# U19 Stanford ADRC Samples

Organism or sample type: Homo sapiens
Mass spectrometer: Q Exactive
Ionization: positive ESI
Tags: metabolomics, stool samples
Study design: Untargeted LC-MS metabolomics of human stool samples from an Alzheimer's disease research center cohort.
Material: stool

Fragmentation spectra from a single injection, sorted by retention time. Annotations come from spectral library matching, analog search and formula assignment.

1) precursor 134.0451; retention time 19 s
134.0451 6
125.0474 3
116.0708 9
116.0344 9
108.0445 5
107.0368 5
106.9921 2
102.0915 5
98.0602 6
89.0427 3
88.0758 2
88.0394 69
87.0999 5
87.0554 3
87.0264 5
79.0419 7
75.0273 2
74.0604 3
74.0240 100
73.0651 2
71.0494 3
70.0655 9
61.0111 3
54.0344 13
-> Assigned ions: 88.0394 C3H6NO2+, 74.0240 C2H4NO2+, 54.0344 C3H4N+. [M+H]+ of C4H7NO4: Aspartic acid, NC(CC(=O)O)C(=O)O. Class: Carboxylic acids and derivatives.
Candidates for C4H7NO4 [M+H]+, with the chance of each: 0.93 Aspartic acid, NC(CC(=O)O)C(=O)O; 0.07 not listed

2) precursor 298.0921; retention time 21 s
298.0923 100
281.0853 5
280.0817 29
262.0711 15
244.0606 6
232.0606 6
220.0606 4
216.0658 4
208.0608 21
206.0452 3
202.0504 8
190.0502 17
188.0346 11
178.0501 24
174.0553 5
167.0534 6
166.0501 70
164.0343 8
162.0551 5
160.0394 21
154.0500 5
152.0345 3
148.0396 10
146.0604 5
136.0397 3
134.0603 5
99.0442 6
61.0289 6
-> Main product ions: 280.0817 C13H14NO6+, 178.0501 C9H8NO3+, 166.0501 C8H8NO3+, 160.0394 C9H6NO2+. Ion formula C13H16NO7+; adduct and structure open.

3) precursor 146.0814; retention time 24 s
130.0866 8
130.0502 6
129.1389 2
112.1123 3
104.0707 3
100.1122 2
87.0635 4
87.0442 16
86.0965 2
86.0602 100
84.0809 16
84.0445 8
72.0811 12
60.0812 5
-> Peaks explained: 104.0707 C4H10NO2+, 87.0442 C4H7O2+, 86.0602 C4H8NO+, 84.0809 C5H10N+. Formula C6H11NO3, ion [M+H]+. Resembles 4-acetamidobutanoate (CC(=O)NCCCC(=O)O) but not peak for peak; possibly an isomer. (Organic acids and derivatives / Carboxylic acids and derivatives)

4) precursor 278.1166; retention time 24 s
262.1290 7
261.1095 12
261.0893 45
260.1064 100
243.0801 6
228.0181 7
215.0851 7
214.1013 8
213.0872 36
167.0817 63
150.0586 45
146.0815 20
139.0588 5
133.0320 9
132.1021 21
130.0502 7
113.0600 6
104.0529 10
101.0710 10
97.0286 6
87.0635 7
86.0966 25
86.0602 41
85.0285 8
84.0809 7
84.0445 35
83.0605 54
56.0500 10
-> Fragment formulas: 260.1064 C10H18N3O3S+, 213.0872 C9H13N2O4+, 167.0817 C8H11N2O2+, 150.0586 C5H12NO2S+, 86.0602 C4H8NO+, 83.0605 C4H7N2+. Likely formula C10H19N3O4S ([M+H]+, ion C10H20N3O4S+). Class: Carboxylic acids and derivatives.
Candidates for C10H19N3O4S [M+H]+, with the chance of each: 0.45 Gln-Met, CSCCC(NC(=O)C(N)CCC(N)=O)C(=O)O; 0.55 not listed

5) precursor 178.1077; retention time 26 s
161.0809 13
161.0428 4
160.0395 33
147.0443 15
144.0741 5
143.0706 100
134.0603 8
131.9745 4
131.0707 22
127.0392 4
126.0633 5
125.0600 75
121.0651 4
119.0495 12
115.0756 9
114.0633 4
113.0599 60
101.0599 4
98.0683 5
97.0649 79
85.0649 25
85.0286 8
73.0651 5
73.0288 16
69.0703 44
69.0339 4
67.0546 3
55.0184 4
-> Fragments: 143.0706 C7H11O3+, 97.0649 C6H9O+. Ion formula C7H16NO4+; adduct and structure open.

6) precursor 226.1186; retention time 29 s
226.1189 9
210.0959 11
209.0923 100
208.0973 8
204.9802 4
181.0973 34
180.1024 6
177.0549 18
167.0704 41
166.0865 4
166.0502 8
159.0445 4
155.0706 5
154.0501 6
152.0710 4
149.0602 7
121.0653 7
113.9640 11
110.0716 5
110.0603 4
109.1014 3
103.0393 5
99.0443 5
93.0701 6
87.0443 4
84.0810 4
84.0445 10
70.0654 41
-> Main product ions: 209.0923 C10H13N2O3+, 181.0973 C9H13N2O2+, 167.0704 C9H11O3+, 166.0502 C8H8NO3+, 84.0445 C4H6NO+, 70.0654 C4H8N+. Likely formula C10H15N3O3 ([M+H]+, ion C10H16N3O3+). Class: Carboxylic acids and derivatives.

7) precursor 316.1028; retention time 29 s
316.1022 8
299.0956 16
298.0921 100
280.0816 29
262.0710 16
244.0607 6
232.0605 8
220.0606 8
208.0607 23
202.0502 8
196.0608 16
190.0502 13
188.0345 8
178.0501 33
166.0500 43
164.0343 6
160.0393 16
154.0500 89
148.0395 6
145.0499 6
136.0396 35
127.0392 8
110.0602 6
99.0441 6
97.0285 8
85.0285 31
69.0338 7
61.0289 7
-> Main product ions: 298.0921 C13H16NO7+, 166.0500 C8H8NO3+, 154.0500 C7H8NO3+. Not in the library, but it fragments like a known compound (O=C(O)c1ccc(O)c(NCC(O)C(O)C(O)CO)c1) offset by +27.9949 = +CO. That gives C13H17NO8 ([M+H]+). The scaffold is a hypothesis.

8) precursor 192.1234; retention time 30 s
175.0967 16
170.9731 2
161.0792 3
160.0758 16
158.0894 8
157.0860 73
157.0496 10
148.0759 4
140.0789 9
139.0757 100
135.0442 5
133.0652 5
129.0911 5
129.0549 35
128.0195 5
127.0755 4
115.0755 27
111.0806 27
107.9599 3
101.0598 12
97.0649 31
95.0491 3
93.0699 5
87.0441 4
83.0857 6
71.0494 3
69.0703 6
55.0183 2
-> Ion formula C8H18NO4+; adduct and structure open.

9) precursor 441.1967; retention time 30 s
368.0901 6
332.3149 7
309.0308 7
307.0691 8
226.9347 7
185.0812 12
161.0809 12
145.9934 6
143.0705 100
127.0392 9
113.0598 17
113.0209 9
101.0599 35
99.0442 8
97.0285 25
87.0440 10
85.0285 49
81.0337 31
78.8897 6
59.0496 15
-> Assigned ions: 143.0705 C7H11O3+, 101.0599 C5H9O2+, 85.0285 C4H5O2+, 81.0337 C5H5O+. Ion formula C18H33O12+; adduct and structure open.

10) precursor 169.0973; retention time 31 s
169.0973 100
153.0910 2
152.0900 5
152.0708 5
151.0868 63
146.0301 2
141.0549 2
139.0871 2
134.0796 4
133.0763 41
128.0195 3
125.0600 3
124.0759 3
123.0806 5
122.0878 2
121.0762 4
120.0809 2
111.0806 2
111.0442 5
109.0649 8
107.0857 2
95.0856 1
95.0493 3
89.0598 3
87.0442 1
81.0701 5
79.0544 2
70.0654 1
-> Fragments: 152.0708 C8H10NO2+, 151.0868 C8H11N2O+, 133.0763 C8H9N2+, 111.0442 C6H7O2+, 109.0649 C7H9O+, 81.0701 C6H9+. Likely formula C8H12N2O2 ([M+H]+, ion C8H13N2O2+).
Candidates for C8H12N2O2 [M+H]+, with the chance of each: 0.30 2-[5-(2-hydroxyethyl)pyrazin-2-yl]ethanol, OCCc1cnc(CCO)cn1; 0.11 2-[3-(2-hydroxyethyl)pyrazin-2-yl]ethanol, OCCc1nccnc1CCO; 0.59 not listed

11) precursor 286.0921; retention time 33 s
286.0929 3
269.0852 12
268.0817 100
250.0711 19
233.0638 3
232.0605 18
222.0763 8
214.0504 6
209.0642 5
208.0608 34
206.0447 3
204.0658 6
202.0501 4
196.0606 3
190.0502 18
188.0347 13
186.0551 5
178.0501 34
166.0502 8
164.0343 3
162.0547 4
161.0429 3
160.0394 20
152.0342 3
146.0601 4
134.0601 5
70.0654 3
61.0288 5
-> Peaks explained: 268.0817 C12H14NO6+, 208.0608 C10H10NO4+, 178.0501 C9H8NO3+. Likely formula C12H15NO7 ([M+H]+, ion C12H16NO7+).

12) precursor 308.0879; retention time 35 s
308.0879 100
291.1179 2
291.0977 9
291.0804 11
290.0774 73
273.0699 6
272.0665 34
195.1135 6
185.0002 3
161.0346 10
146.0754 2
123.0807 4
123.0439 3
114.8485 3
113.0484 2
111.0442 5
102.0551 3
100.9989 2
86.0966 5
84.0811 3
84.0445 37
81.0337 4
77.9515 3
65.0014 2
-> Fragments: 290.0774 C13H12N3O5+, 272.0665 C13H10N3O4+, 161.0346 C8H5N2O2+, 123.0807 C8H11O+, 111.0442 C6H7O2+, 84.0445 C4H6NO+. Ion formula probably C13H14N3O6+.

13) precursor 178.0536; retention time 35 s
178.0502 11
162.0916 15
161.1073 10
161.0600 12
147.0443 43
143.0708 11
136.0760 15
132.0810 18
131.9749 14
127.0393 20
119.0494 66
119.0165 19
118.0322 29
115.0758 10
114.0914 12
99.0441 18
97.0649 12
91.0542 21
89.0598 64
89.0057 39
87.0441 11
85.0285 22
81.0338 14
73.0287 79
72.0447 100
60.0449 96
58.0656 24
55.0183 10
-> Fragments: 118.0322 C4H8NOS+, 89.0598 C4H9O2+, 89.0057 C3H5OS+, 73.0287 C3H5O2+, 72.0447 C3H6NO+, 60.0449 C2H6NO+. Likely formula C6H11NO3S ([M+H]+, ion C6H12NO3S+).
Candidates for C6H11NO3S [M+H]+, with the chance of each: 0.26 3-(acetamidomethylsulfanyl)propanoic acid, CC(=O)NCSCCC(=O)O; 0.74 not listed

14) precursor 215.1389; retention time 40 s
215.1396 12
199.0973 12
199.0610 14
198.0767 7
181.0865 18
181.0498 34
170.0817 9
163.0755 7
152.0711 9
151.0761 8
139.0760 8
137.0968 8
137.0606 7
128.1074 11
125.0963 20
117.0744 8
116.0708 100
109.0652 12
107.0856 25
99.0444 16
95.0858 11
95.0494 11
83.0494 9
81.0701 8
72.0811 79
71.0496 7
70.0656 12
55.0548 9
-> Peaks explained: 116.0708 C5H10NO2+, 107.0856 C8H11+, 72.0811 C4H10N+. Likely formula C10H18N2O3 ([M+H]+, ion C10H19N2O3+). Class: Carboxylic acids and derivatives.

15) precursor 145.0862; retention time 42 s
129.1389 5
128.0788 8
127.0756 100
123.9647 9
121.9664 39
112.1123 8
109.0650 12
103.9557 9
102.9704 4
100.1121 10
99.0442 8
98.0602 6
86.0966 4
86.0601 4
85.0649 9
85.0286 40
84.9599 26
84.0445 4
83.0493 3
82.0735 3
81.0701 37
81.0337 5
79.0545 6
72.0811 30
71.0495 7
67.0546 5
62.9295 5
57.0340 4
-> Main product ions: 127.0756 C7H11O2+, 109.0650 C7H9O+, 85.0286 C4H5O2+, 81.0701 C6H9+. Likely formula C7H12O3 ([M+H]+, ion C7H13O3+).

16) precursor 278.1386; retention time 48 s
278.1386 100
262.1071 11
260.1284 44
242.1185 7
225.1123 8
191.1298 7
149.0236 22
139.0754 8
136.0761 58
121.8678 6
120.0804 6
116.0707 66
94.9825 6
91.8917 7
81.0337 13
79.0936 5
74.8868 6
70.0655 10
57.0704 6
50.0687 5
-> Peaks explained: 262.1071 C14H16NO4+, 260.1284 C15H18NO3+, 149.0236 C8H5O3+, 136.0761 C8H10NO+, 116.0707 C5H10NO2+, 81.0337 C5H5O+. Likely formula C15H19NO4 ([M+H]+, ion C15H20NO4+). Class: Carboxylic acids and derivatives.
Candidates for C15H19NO4 [M+H]+, with the chance of each: 0.19 CCCC=CC(=O)NC(Cc1ccc(O)cc1)C(=O)O (in silico); 0.03 CC(C)CC(=O)C(=O)NC(Cc1ccccc1)C(=O)O (in silico); 0.78 not listed

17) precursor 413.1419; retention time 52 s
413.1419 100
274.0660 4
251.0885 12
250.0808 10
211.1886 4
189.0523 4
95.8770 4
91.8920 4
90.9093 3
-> Peaks explained: 251.0885 C11H16NaO5+, 189.0523 C9H10NaO3+. Likely formula C17H26O10 ([M+Na]+, ion C17H26NaO10+).
Candidates for C17H26O10 [M+Na]+, with the chance of each: 0.51 COc1cc(CC(O)CO)cc(OC)c1OC1OC(CO)C(O)C(O)C1O; 0.49 not listed

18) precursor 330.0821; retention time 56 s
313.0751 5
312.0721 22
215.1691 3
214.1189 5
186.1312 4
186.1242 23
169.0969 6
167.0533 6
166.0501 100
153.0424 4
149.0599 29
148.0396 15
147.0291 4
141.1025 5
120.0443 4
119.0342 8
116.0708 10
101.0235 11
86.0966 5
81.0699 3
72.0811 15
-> Fragment formulas: 166.0501 C8H8NO3+, 149.0599 C9H9O2+. Likely formula C13H15NO9 ([M+H]+, ion C13H16NO9+). Class: Carboxylic acids and derivatives.

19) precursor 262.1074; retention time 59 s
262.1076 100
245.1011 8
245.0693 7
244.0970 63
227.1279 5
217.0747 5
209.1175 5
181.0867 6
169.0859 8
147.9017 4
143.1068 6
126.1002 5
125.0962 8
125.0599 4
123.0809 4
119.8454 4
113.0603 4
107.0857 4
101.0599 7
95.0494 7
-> Fragments: 244.0970 C14H14NO3+, 169.0859 C9H13O3+, 125.0962 C8H13O+. Ion formula probably C14H16NO4+.
Candidates for C14H15NO4 [M+H]+, with the chance of each: 0.39 7-(diethylamino)-2-oxochromene-3-carboxylic acid, CCN(CC)c1ccc2cc(C(=O)O)c(=O)oc2c1; 0.61 not listed

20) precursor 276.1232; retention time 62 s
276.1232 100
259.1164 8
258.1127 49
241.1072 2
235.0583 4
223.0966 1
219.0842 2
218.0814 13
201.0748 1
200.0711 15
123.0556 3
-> Main product ions: 258.1127 C15H16NO3+, 218.0814 C12H12NO3+, 200.0711 C12H10NO2+. Likely formula C15H17NO4 ([M+H]+, ion C15H18NO4+).
